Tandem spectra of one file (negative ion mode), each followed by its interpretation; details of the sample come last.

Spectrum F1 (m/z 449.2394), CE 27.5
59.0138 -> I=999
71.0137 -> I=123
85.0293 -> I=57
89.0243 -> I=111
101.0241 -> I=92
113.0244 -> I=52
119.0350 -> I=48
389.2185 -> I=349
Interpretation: Ion formula C21H37O10-; adduct and structure open. Confidence 1.00.
Peaks: 59.0138 C2H3O2-; 71.0137 C3H3O2-; 85.0293 C4H5O2-; 89.0243 C3H5O3-; 101.0241 C4H5O3-; 113.0244 C5H5O3-; 119.0350 C4H7O4-; 389.2185 C19H33O8-

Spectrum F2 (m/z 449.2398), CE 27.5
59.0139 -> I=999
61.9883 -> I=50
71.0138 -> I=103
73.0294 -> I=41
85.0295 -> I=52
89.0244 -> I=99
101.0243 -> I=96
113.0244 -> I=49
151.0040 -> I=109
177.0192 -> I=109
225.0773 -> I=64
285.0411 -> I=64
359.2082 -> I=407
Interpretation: Ion formula C21H37O10-; adduct and structure open. Confidence 0.93.
Peaks: 59.0139 C2H3O2-; 71.0138 C3H3O2-; 73.0294 C3H5O2-; 85.0295 C4H5O2-; 89.0244 C3H5O3-; 101.0243 C4H5O3-; 113.0244 C5H5O3-; 177.0192 C9H5O4-; 225.0773 C11H13O5-; 359.2082 C18H31O7-

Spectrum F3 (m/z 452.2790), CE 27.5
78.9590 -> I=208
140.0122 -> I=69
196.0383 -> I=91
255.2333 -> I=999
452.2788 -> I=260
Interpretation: lysophosphatidylethanolamine; LPE 16:0; C21H44NO7P; [M-H]-. The spectrum gives chain length, not branching or attachment site.
Peaks: 78.9590 O3P-; 140.0122 C2H7NO4P-; 196.0383 C5H11NO5P-; 255.2333 C16H31O2-; 452.2788 C21H43NO7P- precursor

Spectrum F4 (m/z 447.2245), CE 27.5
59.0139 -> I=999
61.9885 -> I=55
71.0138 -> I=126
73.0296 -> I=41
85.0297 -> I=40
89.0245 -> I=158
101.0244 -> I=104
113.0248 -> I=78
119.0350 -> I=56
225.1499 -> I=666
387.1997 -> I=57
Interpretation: Ion formula C21H35O10-; adduct and structure open. Confidence 1.00.
Peaks: 59.0139 C2H3O2-; 71.0138 C3H3O2-; 73.0296 C3H5O2-; 85.0297 C4H5O2-; 89.0245 C3H5O3-; 101.0244 C4H5O3-; 113.0248 C5H5O3-; 119.0350 C4H7O4-; 225.1499 C13H21O3-

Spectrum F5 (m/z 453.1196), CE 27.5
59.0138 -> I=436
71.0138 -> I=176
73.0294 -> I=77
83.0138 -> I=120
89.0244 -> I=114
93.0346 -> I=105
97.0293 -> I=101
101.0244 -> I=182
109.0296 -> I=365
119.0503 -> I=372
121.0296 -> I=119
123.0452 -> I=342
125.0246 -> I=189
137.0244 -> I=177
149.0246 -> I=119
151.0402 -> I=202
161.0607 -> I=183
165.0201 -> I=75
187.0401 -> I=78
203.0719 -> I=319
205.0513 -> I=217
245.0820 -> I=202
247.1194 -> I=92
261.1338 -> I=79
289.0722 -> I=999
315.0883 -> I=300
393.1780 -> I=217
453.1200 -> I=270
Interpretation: Likely formula C24H22O9 ([M-H]-, ion C24H21O9-). Confidence 0.97.
Peaks: 59.0138 C2H3O2-; 71.0138 C3H3O2-; 73.0294 C3H5O2-; 83.0138 C4H3O2-; 89.0244 C3H5O3-; 93.0346 C6H5O-; 97.0293 C5H5O2-; 101.0244 C4H5O3-; 109.0296 C6H5O2-; 119.0503 C8H7O-; 121.0296 C7H5O2-; 123.0452 C7H7O2-; 125.0246 C6H5O3-; 137.0244 C7H5O3-; 149.0246 C8H5O3-; 151.0402 C8H7O3-; 161.0607 C10H9O2-; 165.0201 C8H5O4-; 187.0401 C11H7O3-; 203.0719 C12H11O3-; 205.0513 C11H9O4-; 245.0820 C14H13O4-; 289.0722 C15H13O6-; 315.0883 C17H15O6-; 453.1200 C24H21O9- precursor

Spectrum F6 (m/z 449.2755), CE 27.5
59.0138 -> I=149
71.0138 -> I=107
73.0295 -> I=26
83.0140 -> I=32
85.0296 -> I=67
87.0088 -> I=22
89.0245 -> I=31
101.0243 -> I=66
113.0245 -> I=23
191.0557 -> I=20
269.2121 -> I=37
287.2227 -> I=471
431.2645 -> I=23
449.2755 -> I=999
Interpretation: Likely formula C22H42O9 ([M-H]-, ion C22H41O9-). Confidence 0.99.
Structure candidates for C22H42O9 [M-H]-, most likely first: O=C(O)CCCCCCCCCCCCCC(O)COC1OC(CO)C(O)C(O)C1O (in silico): 5%; O=C(O)CCCCCCCCC(O)CCCCCCOC1OC(CO)C(O)C(O)C1O (in silico): 3%; O=C(O)CCCCCCC(O)CCCCCCCCOC1OC(CO)C(O)C(O)C1O (in silico): 3%; O=C(O)CCCCCCCC(O)CCCCCCCOC1OC(CO)C(O)C(O)C1O (in silico): 3%; not listed: 86%
Peaks: 59.0138 C2H3O2-; 71.0138 C3H3O2-; 73.0295 C3H5O2-; 83.0140 C4H3O2-; 85.0296 C4H5O2-; 87.0088 C3H3O3-; 89.0245 C3H5O3-; 101.0243 C4H5O3-; 113.0245 C5H5O3-; 191.0557 C7H11O6-; 269.2121 C16H29O3-; 287.2227 C16H31O4-; 431.2645 C22H39O8-; 449.2755 C22H41O9- precursor

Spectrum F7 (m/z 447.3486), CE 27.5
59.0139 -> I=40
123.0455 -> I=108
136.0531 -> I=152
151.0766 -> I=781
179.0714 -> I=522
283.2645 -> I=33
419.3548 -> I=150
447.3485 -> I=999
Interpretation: Likely formula C28H48O4 ([M-H]-, ion C28H47O4-). Confidence 0.98.
Structure candidates for C28H48O4 [M-H]-, most likely first: CC(=O)C1(O)C(C)=C(C)C(=O)C12CCC(CCCC(C)CCCC(C)CCCC(C)C)O2: 18%; Cc1cc(O)c(C=O)c(CCC(C)(O)CCCC(C)CCCC(C)CCCC(C)C)c1O (in silico): 3%; not listed: 79%
Peaks: 59.0139 C2H3O2-; 123.0455 C7H7O2-; 136.0531 C8H8O2-•; 151.0766 C9H11O2-; 179.0714 C10H11O3-; 283.2645 C18H35O2-; 419.3548 C27H47O3-; 447.3485 C28H47O4- precursor

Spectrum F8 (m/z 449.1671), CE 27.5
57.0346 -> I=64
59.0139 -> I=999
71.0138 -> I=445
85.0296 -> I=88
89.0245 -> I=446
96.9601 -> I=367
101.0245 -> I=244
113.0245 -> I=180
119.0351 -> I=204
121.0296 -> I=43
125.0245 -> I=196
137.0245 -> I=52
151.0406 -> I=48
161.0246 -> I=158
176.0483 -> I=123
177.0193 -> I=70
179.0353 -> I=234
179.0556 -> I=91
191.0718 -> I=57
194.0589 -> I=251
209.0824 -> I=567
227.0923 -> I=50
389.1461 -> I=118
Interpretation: Likely formula C17H26O10 ([M+CH3COO]-, ion C19H29O12-). Confidence 0.93.
Peaks: 57.0346 C3H5O-; 59.0139 C2H3O2-; 71.0138 C3H3O2-; 85.0296 C4H5O2-; 89.0245 C3H5O3-; 101.0245 C4H5O3-; 113.0245 C5H5O3-; 119.0351 C4H7O4-; 121.0296 C7H5O2-; 125.0245 C6H5O3-; 137.0245 C7H5O3-; 151.0406 C8H7O3-; 161.0246 C9H5O3-; 176.0483 C10H8O3-•; 177.0193 C9H5O4-; 179.0353 C9H7O4-; 179.0556 C6H11O6-; 191.0718 C11H11O3-; 194.0589 C10H10O4-•; 209.0824 C11H13O4-; 227.0923 C11H15O5-; 389.1461 C17H25O10-

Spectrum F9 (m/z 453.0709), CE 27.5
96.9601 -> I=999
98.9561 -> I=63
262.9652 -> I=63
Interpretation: Likely formula C16H22O13S ([M-H]-, ion C16H21O13S-). Confidence 0.93.
Structure candidates for C16H22O13S [M-H]-, most likely first: O=C(O)C1=COC(OC2OC(CO)C(O)C(O)C2O)C2C(COS(=O)(=O)O)=CCC12 (in silico): 12%; C=CC1C(OC2OC(CO)C(O)C(O)C2O)OC=C2C(=O)OCCC21OS(=O)(=O)O (in silico): 3%; not listed: 85%
Peaks: 96.9601 HO4S-

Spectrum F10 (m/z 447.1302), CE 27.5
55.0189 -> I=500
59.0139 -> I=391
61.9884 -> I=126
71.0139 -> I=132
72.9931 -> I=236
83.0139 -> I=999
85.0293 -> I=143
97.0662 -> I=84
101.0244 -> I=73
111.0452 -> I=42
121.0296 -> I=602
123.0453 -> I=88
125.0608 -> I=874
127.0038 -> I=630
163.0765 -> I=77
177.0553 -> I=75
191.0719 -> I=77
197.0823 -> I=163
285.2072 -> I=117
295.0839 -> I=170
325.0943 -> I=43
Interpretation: Tentative composition C22H23O10-. Confidence 0.83.
Peaks: 55.0189 C3H3O-; 59.0139 C2H3O2-; 71.0139 C3H3O2-; 72.9931 C2HO3-; 83.0139 C4H3O2-; 85.0293 C4H5O2-; 97.0662 C6H9O-; 101.0244 C4H5O3-; 111.0452 C6H7O2-; 121.0296 C7H5O2-; 123.0453 C7H7O2-; 125.0608 C7H9O2-; 127.0038 C5H3O4-; 163.0765 C10H11O2-; 177.0553 C10H9O3-; 191.0719 C11H11O3-; 197.0823 C10H13O4-; 325.0943 C15H17O8-

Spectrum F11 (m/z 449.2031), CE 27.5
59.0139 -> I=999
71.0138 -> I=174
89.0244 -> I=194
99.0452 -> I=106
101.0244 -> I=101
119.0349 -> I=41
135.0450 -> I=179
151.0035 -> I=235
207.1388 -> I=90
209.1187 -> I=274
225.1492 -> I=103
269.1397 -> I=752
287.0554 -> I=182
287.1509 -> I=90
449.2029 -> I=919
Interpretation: Ion formula C20H33O11-; adduct and structure open. Confidence 1.00.
Peaks: 59.0139 C2H3O2-; 71.0138 C3H3O2-; 89.0244 C3H5O3-; 99.0452 C5H7O2-; 101.0244 C4H5O3-; 119.0349 C4H7O4-; 135.0450 C8H7O2-; 207.1388 C13H19O2-; 209.1187 C12H17O3-; 225.1492 C13H21O3-; 269.1397 C14H21O5-; 287.1509 C14H23O6-; 449.2029 C20H33O11- precursor

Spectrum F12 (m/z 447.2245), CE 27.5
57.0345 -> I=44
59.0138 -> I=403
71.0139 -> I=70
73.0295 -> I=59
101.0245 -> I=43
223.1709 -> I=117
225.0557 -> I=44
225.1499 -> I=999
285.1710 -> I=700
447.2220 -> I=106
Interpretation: Likely formula C21H36O10 ([M-H]-, ion C21H35O10-). Confidence 0.99.
Peaks: 57.0345 C3H5O-; 59.0138 C2H3O2-; 71.0139 C3H3O2-; 73.0295 C3H5O2-; 101.0245 C4H5O3-; 223.1709 C14H23O2-; 225.0557 C14H9O3-; 225.1499 C13H21O3-; 285.1710 C15H25O5-; 447.2220 C21H35O10- precursor

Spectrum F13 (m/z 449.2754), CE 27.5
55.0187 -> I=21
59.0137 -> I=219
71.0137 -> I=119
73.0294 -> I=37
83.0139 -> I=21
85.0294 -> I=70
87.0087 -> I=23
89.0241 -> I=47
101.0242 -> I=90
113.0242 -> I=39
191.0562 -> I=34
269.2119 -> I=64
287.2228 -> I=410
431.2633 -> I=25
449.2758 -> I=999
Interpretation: Likely formula C22H42O9 ([M-H]-, ion C22H41O9-). Confidence 0.99.
Structure candidates for C22H42O9 [M-H]-, most likely first: O=C(O)CCCCCCCCCCCCCC(O)COC1OC(CO)C(O)C(O)C1O (in silico): 5%; O=C(O)CCCCCCCCC(O)CCCCCCOC1OC(CO)C(O)C(O)C1O (in silico): 3%; O=C(O)CCCCCCC(O)CCCCCCCCOC1OC(CO)C(O)C(O)C1O (in silico): 3%; O=C(O)CCCCCCCC(O)CCCCCCCOC1OC(CO)C(O)C(O)C1O (in silico): 3%; not listed: 86%
Peaks: 55.0187 C3H3O-; 59.0137 C2H3O2-; 71.0137 C3H3O2-; 73.0294 C3H5O2-; 83.0139 C4H3O2-; 85.0294 C4H5O2-; 87.0087 C3H3O3-; 89.0241 C3H5O3-; 101.0242 C4H5O3-; 113.0242 C5H5O3-; 191.0562 C7H11O6-; 269.2119 C16H29O3-; 287.2228 C16H31O4-; 449.2758 C22H41O9- precursor

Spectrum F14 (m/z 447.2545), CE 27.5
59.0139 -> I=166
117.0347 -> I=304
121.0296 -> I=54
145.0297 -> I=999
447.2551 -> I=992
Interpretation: Likely formula C29H36O4 ([M-H]-, ion C29H35O4-). Confidence 0.98.
Peaks: 59.0139 C2H3O2-; 117.0347 C8H5O-; 121.0296 C7H5O2-; 145.0297 C9H5O2-; 447.2551 C29H35O4- precursor

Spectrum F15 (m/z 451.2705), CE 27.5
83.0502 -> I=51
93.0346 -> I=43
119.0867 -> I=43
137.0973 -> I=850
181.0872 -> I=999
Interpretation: Tentative composition C25H39O7-. Confidence 0.83.
Peaks: 83.0502 C5H7O-; 93.0346 C6H5O-; 119.0867 C9H11-; 137.0973 C9H13O-; 181.0872 C10H13O3-

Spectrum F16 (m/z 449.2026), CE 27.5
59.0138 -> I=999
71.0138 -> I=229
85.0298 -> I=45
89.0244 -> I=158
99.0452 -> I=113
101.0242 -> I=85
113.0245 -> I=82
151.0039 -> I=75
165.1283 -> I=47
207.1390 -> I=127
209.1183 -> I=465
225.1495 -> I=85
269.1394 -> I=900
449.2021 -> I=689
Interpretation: Likely formula C20H34O11 ([M-H]-, ion C20H33O11-). Confidence 0.99.
Structure candidates for C20H34O11 [M-H]-, most likely first: CC(CC=CCC(C)C(CC(=O)O)OC1OC(CO)C(O)C(O)C1O)C(O)CC(=O)O: 24%; not listed: 76%
Peaks: 59.0138 C2H3O2-; 71.0138 C3H3O2-; 85.0298 C4H5O2-; 89.0244 C3H5O3-; 99.0452 C5H7O2-; 101.0242 C4H5O3-; 113.0245 C5H5O3-; 165.1283 C11H17O-; 207.1390 C13H19O2-; 209.1183 C12H17O3-; 225.1495 C13H21O3-; 269.1394 C14H21O5-; 449.2021 C20H33O11- precursor

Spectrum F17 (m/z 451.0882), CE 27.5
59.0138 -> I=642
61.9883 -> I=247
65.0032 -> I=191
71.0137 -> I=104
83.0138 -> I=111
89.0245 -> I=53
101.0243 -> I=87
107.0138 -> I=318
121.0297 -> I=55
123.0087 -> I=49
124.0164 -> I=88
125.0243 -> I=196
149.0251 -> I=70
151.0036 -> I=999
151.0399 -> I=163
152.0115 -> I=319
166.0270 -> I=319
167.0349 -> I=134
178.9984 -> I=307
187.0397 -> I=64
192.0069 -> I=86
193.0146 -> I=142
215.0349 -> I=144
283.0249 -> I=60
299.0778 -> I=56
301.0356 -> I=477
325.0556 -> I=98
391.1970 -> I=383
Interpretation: Ion formula C20H19O12-; adduct and structure open. Likely class: Flavonoids. Confidence 1.00.
Peaks: 59.0138 C2H3O2-; 65.0032 C4HO-; 71.0137 C3H3O2-; 83.0138 C4H3O2-; 89.0245 C3H5O3-; 101.0243 C4H5O3-; 121.0297 C7H5O2-; 125.0243 C6H5O3-; 149.0251 C8H5O3-; 151.0399 C8H7O3-; 152.0115 C7H4O4-•; 166.0270 C8H6O4-•; 167.0349 C8H7O4-; 187.0397 C11H7O3-; 193.0146 C9H5O5-; 215.0349 C12H7O4-; 299.0778 C13H15O8-; 301.0356 C15H9O7-

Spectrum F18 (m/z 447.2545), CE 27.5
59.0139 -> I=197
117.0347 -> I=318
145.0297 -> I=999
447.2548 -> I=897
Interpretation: Likely formula C29H36O4 ([M-H]-, ion C29H35O4-). Confidence 0.98.
Peaks: 59.0139 C2H3O2-; 117.0347 C8H5O-; 145.0297 C9H5O2-; 447.2548 C29H35O4- precursor

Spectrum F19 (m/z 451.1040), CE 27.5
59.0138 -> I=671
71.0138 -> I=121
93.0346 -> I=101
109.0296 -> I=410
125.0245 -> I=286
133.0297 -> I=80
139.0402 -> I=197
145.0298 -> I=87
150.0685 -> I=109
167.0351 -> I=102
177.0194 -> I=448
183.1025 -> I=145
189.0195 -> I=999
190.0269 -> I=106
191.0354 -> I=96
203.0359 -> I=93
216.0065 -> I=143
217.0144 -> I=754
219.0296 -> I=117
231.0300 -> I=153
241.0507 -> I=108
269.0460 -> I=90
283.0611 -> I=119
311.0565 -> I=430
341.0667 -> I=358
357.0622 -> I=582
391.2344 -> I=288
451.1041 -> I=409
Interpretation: Likely formula C24H20O9 ([M-H]-, ion C24H19O9-). Likely class: Flavonoids. Confidence 0.98.
Structure candidates for C24H20O9 [M-H]-, most likely first: Cinchonain-Ib, O=C1CC(c2ccc(O)c(O)c2)c2c(cc(O)c3c2OC(c2ccc(O)c(O)c2)C(O)C3)O1: 6%; O=C1CC(c2ccc(O)cc2)c2c(cc(O)c3c2OC(c2cc(O)c(O)c(O)c2)C(O)C3)O1 (in silico): 5%; O=C1CC(c2ccc(O)cc2)c2c(O)cc3c(c2O1)CC(O)C(c1cc(O)c(O)c(O)c1)O3 (in silico): 3%; not listed: 86%
Peaks: 59.0138 C2H3O2-; 71.0138 C3H3O2-; 93.0346 C6H5O-; 109.0296 C6H5O2-; 125.0245 C6H5O3-; 133.0297 C8H5O2-; 139.0402 C7H7O3-; 145.0298 C9H5O2-; 150.0685 C9H10O2-•; 167.0351 C8H7O4-; 177.0194 C9H5O4-; 190.0269 C10H6O4-•; 191.0354 C10H7O4-; 203.0359 C11H7O4-; 219.0296 C11H7O5-; 231.0300 C12H7O5-; 241.0507 C14H9O4-; 269.0460 C15H9O5-; 283.0611 C16H11O5-; 311.0565 C17H11O6-; 341.0667 C18H13O7-; 357.0622 C18H13O8-; 451.1041 C24H19O9- precursor

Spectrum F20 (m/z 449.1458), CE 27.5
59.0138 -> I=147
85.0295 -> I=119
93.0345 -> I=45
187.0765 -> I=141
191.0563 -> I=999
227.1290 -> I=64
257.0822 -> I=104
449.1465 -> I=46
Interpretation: Likely formula C22H26O10 ([M-H]-, ion C22H25O10-). Confidence 0.94.
Peaks: 59.0138 C2H3O2-; 85.0295 C4H5O2-; 93.0345 C6H5O-; 187.0765 C12H11O2-; 191.0563 C7H11O6-; 227.1290 C12H19O4-; 257.0822 C15H13O4-; 449.1465 C22H25O10- precursor

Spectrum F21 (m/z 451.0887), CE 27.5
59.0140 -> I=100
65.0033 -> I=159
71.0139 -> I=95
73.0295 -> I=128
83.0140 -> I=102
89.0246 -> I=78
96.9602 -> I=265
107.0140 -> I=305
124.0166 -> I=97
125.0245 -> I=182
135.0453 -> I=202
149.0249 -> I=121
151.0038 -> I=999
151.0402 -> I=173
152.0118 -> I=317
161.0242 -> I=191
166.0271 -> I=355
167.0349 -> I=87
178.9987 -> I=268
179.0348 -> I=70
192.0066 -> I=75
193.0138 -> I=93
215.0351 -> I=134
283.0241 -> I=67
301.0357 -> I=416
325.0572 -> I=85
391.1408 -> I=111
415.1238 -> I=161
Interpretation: Likely formula C20H20O12 ([M-H]-, ion C20H19O12-). Likely class: Flavonoids. Confidence 0.98.
Peaks: 59.0140 C2H3O2-; 65.0033 C4HO-; 71.0139 C3H3O2-; 73.0295 C3H5O2-; 83.0140 C4H3O2-; 89.0246 C3H5O3-; 125.0245 C6H5O3-; 135.0453 C8H7O2-; 149.0249 C8H5O3-; 151.0402 C8H7O3-; 152.0118 C7H4O4-•; 161.0242 C9H5O3-; 166.0271 C8H6O4-•; 167.0349 C8H7O4-; 179.0348 C9H7O4-; 193.0138 C9H5O5-; 215.0351 C12H7O4-; 301.0357 C15H9O7-; 325.0572 C14H13O9-

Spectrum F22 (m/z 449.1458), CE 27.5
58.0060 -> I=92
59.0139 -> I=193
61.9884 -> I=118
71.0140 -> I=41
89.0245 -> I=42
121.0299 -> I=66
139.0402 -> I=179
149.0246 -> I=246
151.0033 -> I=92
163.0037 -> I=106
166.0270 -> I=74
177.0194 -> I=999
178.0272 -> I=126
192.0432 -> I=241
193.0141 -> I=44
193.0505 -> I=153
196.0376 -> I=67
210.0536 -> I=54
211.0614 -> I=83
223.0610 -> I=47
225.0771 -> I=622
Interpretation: Ion formula C22H25O10-; adduct and structure open. Confidence 0.98.
Peaks: 59.0139 C2H3O2-; 71.0140 C3H3O2-; 89.0245 C3H5O3-; 121.0299 C7H5O2-; 139.0402 C7H7O3-; 149.0246 C8H5O3-; 177.0194 C9H5O4-; 178.0272 C9H6O4-•; 192.0432 C10H8O4-•; 193.0141 C9H5O5-; 193.0505 C10H9O4-; 211.0614 C10H11O5-; 223.0610 C11H11O5-; 225.0771 C11H13O5-

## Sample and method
Organism listed for the study: Illicium henryi
MS platform: Q Exactive
Title: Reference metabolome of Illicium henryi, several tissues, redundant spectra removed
